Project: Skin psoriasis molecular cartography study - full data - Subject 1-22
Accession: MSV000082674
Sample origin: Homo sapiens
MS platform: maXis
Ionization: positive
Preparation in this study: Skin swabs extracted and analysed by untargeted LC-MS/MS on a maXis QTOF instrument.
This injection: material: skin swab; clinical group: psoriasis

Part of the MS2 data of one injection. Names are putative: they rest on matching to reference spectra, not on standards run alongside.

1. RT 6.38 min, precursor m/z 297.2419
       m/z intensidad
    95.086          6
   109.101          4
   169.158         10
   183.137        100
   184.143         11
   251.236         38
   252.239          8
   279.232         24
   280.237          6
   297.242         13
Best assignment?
The ion is C18H33O3+. Estimated probability 0.99.
Peak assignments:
  297.242 C18H33O3+ precursor
  279.232 C18H31O2+
  251.236 C17H31O+
  183.137 C11H19O2+
  169.158 C11H21O+
  95.086 C7H11+

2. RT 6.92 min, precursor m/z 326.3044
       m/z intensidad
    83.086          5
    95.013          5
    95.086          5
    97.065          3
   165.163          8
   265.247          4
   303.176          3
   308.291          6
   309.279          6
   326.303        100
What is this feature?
The ion is C20H40NO2+. Estimated probability 0.99.
Peak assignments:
  326.303 C20H40NO2+ precursor
  309.279 C20H37O2+
  165.163 C12H21+
  97.065 C6H9O+
  95.086 C7H11+
  83.086 C6H11+

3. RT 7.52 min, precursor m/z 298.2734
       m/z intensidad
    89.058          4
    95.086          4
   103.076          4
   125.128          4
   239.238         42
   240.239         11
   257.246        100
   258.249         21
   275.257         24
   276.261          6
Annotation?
The ion is C18H36NO2+. Estimated probability 0.95.
Peak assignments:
  257.246 C16H33O2+
  239.238 C16H31O+
  103.076 C5H11O2+

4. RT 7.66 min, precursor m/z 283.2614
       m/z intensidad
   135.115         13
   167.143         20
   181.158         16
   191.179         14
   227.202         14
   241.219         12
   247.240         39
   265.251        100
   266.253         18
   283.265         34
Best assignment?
The ion is C18H35O2+. Estimated probability 1.00.
Peak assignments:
  283.265 C18H35O2+ precursor
  265.251 C18H33O+
  247.240 C18H31+
  227.202 C14H27O2+
  181.158 C12H21O+
  167.143 C11H19O+

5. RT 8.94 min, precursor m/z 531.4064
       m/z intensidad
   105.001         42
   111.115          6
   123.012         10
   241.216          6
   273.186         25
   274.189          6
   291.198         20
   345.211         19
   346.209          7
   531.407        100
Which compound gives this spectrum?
C30H58O5S, [M+H]+: CCCCCCCCCCCCOC(=O)CCSCCC(=O)OCCCCCCC(O)CCCCC or an isomer (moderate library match). Chain isomers are possible. (Organic acids and derivatives / Carboxylic acids and derivatives).
Peak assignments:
  531.407 C30H59O5S+ precursor
  345.211 C18H33O4S+
  291.198 C15H31O3S+
  241.216 C15H29O2+
  123.012 C3H7O3S+
  105.001 C3H5O2S+
